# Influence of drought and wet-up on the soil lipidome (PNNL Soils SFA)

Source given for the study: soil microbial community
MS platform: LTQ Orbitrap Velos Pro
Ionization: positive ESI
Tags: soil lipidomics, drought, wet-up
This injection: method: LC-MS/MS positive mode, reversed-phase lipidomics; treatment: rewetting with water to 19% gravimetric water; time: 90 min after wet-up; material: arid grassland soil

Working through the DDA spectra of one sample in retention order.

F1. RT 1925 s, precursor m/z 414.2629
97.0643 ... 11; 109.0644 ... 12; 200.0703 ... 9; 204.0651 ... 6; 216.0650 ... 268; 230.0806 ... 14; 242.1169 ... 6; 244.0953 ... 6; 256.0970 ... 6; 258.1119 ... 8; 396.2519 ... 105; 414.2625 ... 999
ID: Likely formula C25H35NO4 ([M+H]+, ion C25H36NO4+). Confidence 0.99.
Annotated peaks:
109.0644 C7H9O+
216.0650 C12H10NO3+ (loss of C13H26O)
230.0806 C13H12NO3+ (loss of C12H24O)
396.2519 C25H34NO3+ (loss of H2O)
414.2625 C25H36NO4+ (precursor)
Possible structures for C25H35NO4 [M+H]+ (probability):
CCC(C)CC(C)CCC1CCCC(c2c(O)c(-c3ccc(O)cc3)c[nH]c2=O)O1 0.21
CCC(C)CC(C)CCC1CCCC(c2c(O)c(-c3ccccc3)cn(O)c2=O)O1 (in silico) 0.04
not listed 0.75

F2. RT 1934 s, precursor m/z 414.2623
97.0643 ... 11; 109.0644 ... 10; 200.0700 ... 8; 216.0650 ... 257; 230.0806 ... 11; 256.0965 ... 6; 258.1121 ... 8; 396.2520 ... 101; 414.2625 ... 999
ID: Likely formula C25H35NO4 ([M+H]+, ion C25H36NO4+). Confidence 0.99.
Annotated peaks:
97.0643 C6H9O+
216.0650 C12H10NO3+ (loss of C13H26O)
230.0806 C13H12NO3+ (loss of C12H24O)
396.2520 C25H34NO3+ (loss of H2O)
414.2625 C25H36NO4+ (precursor)
Possible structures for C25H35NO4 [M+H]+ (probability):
CCC(C)CC(C)CCC1CCCC(c2c(O)c(-c3ccc(O)cc3)c[nH]c2=O)O1 0.21
CCC(C)CC(C)CCC1CCCC(c2c(O)c(-c3ccccc3)cn(O)c2=O)O1 (in silico) 0.04
not listed 0.75

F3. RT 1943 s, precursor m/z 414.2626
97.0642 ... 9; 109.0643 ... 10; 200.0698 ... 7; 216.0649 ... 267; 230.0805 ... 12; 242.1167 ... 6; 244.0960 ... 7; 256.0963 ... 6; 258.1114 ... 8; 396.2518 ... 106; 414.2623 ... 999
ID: Likely formula C25H35NO4 ([M+H]+, ion C25H36NO4+). Confidence 0.99.
Annotated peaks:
216.0649 C12H10NO3+ (loss of C13H26O)
230.0805 C13H12NO3+ (loss of C12H24O)
396.2518 C25H34NO3+ (loss of H2O)
414.2623 C25H36NO4+ (precursor)
Possible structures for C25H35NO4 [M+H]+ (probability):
CCC(C)CC(C)CCC1CCCC(c2c(O)c(-c3ccc(O)cc3)c[nH]c2=O)O1 0.21
CCC(C)CC(C)CCC1CCCC(c2c(O)c(-c3ccccc3)cn(O)c2=O)O1 (in silico) 0.04
not listed 0.75

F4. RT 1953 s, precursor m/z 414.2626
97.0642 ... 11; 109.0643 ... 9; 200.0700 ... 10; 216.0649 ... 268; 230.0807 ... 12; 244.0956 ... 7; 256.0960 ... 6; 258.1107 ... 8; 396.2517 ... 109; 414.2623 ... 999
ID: Likely formula C25H35NO4 ([M+H]+, ion C25H36NO4+). Confidence 0.99.
Annotated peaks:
97.0642 C6H9O+
216.0649 C12H10NO3+ (loss of C13H26O)
230.0807 C13H12NO3+ (loss of C12H24O)
396.2517 C25H34NO3+ (loss of H2O)
414.2623 C25H36NO4+ (precursor)
Possible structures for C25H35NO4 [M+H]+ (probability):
CCC(C)CC(C)CCC1CCCC(c2c(O)c(-c3ccc(O)cc3)c[nH]c2=O)O1 0.21
CCC(C)CC(C)CCC1CCCC(c2c(O)c(-c3ccccc3)cn(O)c2=O)O1 (in silico) 0.04
not listed 0.75

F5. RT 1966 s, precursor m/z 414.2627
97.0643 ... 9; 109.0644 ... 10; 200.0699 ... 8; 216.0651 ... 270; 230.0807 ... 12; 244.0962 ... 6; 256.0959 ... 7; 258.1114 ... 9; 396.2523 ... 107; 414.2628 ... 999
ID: Likely formula C25H35NO4 ([M+H]+, ion C25H36NO4+). Confidence 0.99.
Annotated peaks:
216.0651 C12H10NO3+ (loss of C13H26O)
230.0807 C13H12NO3+ (loss of C12H24O)
396.2523 C25H34NO3+ (loss of H2O)
414.2628 C25H36NO4+ (precursor)
Possible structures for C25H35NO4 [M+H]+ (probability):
CCC(C)CC(C)CCC1CCCC(c2c(O)c(-c3ccc(O)cc3)c[nH]c2=O)O1 0.21
CCC(C)CC(C)CCC1CCCC(c2c(O)c(-c3ccccc3)cn(O)c2=O)O1 (in silico) 0.04
not listed 0.75

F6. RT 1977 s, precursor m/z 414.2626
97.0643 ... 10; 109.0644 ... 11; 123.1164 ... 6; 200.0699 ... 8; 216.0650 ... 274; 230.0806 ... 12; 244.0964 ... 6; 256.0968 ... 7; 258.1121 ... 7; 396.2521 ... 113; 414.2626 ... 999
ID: Likely formula C25H35NO4 ([M+H]+, ion C25H36NO4+). Confidence 0.99.
Annotated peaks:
109.0644 C7H9O+
216.0650 C12H10NO3+ (loss of C13H26O)
230.0806 C13H12NO3+ (loss of C12H24O)
396.2521 C25H34NO3+ (loss of H2O)
414.2626 C25H36NO4+ (precursor)
Possible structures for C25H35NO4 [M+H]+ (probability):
CCC(C)CC(C)CCC1CCCC(c2c(O)c(-c3ccc(O)cc3)c[nH]c2=O)O1 0.21
CCC(C)CC(C)CCC1CCCC(c2c(O)c(-c3ccccc3)cn(O)c2=O)O1 (in silico) 0.04
not listed 0.75

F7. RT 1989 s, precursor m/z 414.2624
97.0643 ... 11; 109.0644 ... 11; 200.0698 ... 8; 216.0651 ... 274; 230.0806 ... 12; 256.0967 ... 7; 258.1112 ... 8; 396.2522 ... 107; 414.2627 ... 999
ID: Likely formula C25H35NO4 ([M+H]+, ion C25H36NO4+). Confidence 0.99.
Annotated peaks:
216.0651 C12H10NO3+ (loss of C13H26O)
230.0806 C13H12NO3+ (loss of C12H24O)
396.2522 C25H34NO3+ (loss of H2O)
414.2627 C25H36NO4+ (precursor)
Possible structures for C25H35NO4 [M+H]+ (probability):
CCC(C)CC(C)CCC1CCCC(c2c(O)c(-c3ccc(O)cc3)c[nH]c2=O)O1 0.21
CCC(C)CC(C)CCC1CCCC(c2c(O)c(-c3ccccc3)cn(O)c2=O)O1 (in silico) 0.04
not listed 0.75

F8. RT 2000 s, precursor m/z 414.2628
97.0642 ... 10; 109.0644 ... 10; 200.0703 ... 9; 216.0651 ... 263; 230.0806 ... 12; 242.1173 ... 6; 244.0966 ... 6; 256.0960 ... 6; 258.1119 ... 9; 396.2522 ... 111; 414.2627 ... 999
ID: Likely formula C25H35NO4 ([M+H]+, ion C25H36NO4+). Confidence 0.99.
Annotated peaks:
216.0651 C12H10NO3+ (loss of C13H26O)
230.0806 C13H12NO3+ (loss of C12H24O)
396.2522 C25H34NO3+ (loss of H2O)
414.2627 C25H36NO4+ (precursor)
Possible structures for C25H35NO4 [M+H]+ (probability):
CCC(C)CC(C)CCC1CCCC(c2c(O)c(-c3ccc(O)cc3)c[nH]c2=O)O1 0.21
CCC(C)CC(C)CCC1CCCC(c2c(O)c(-c3ccccc3)cn(O)c2=O)O1 (in silico) 0.04
not listed 0.75

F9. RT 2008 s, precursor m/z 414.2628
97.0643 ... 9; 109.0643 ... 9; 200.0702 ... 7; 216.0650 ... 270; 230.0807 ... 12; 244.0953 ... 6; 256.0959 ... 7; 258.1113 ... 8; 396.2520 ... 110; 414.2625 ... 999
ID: Likely formula C25H35NO4 ([M+H]+, ion C25H36NO4+). Confidence 0.99.
Annotated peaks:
216.0650 C12H10NO3+ (loss of C13H26O)
230.0807 C13H12NO3+ (loss of C12H24O)
396.2520 C25H34NO3+ (loss of H2O)
414.2625 C25H36NO4+ (precursor)
Possible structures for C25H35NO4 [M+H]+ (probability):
CCC(C)CC(C)CCC1CCCC(c2c(O)c(-c3ccc(O)cc3)c[nH]c2=O)O1 0.21
CCC(C)CC(C)CCC1CCCC(c2c(O)c(-c3ccccc3)cn(O)c2=O)O1 (in silico) 0.04
not listed 0.75

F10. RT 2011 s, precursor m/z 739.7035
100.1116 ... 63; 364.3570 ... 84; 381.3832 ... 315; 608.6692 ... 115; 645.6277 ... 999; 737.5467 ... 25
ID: Precursor ion composition C49H91N2O2+; no structure assigned.
Annotated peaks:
100.1116 C6H14N+
364.3570 C24H46NO+
381.3832 C24H49N2O+
608.6692 C41H86NO+ (loss of C8H5NO)
645.6277 C42H81N2O2+ (loss of C7H10)

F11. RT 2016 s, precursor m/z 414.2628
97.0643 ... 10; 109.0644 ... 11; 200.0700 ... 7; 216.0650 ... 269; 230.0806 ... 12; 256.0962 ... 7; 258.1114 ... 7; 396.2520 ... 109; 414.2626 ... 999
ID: Likely formula C25H35NO4 ([M+H]+, ion C25H36NO4+). Confidence 0.99.
Annotated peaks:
109.0644 C7H9O+
216.0650 C12H10NO3+ (loss of C13H26O)
230.0806 C13H12NO3+ (loss of C12H24O)
396.2520 C25H34NO3+ (loss of H2O)
414.2626 C25H36NO4+ (precursor)
Possible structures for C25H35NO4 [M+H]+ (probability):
CCC(C)CC(C)CCC1CCCC(c2c(O)c(-c3ccc(O)cc3)c[nH]c2=O)O1 0.21
CCC(C)CC(C)CCC1CCCC(c2c(O)c(-c3ccccc3)cn(O)c2=O)O1 (in silico) 0.04
not listed 0.75

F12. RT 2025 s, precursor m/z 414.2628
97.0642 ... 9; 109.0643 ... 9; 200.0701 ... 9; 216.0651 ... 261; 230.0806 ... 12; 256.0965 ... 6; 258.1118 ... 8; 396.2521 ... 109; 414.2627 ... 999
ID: Likely formula C25H35NO4 ([M+H]+, ion C25H36NO4+). Confidence 0.99.
Annotated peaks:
216.0651 C12H10NO3+ (loss of C13H26O)
230.0806 C13H12NO3+ (loss of C12H24O)
396.2521 C25H34NO3+ (loss of H2O)
414.2627 C25H36NO4+ (precursor)
Possible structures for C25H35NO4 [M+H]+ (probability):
CCC(C)CC(C)CCC1CCCC(c2c(O)c(-c3ccc(O)cc3)c[nH]c2=O)O1 0.21
CCC(C)CC(C)CCC1CCCC(c2c(O)c(-c3ccccc3)cn(O)c2=O)O1 (in silico) 0.04
not listed 0.75

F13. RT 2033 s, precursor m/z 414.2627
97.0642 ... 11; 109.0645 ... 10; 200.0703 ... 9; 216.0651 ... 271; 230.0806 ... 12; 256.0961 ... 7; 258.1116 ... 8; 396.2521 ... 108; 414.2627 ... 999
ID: Likely formula C25H35NO4 ([M+H]+, ion C25H36NO4+). Confidence 0.99.
Annotated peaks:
97.0642 C6H9O+
216.0651 C12H10NO3+ (loss of C13H26O)
230.0806 C13H12NO3+ (loss of C12H24O)
396.2521 C25H34NO3+ (loss of H2O)
414.2627 C25H36NO4+ (precursor)
Possible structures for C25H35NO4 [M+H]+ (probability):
CCC(C)CC(C)CCC1CCCC(c2c(O)c(-c3ccc(O)cc3)c[nH]c2=O)O1 0.21
CCC(C)CC(C)CCC1CCCC(c2c(O)c(-c3ccccc3)cn(O)c2=O)O1 (in silico) 0.04
not listed 0.75
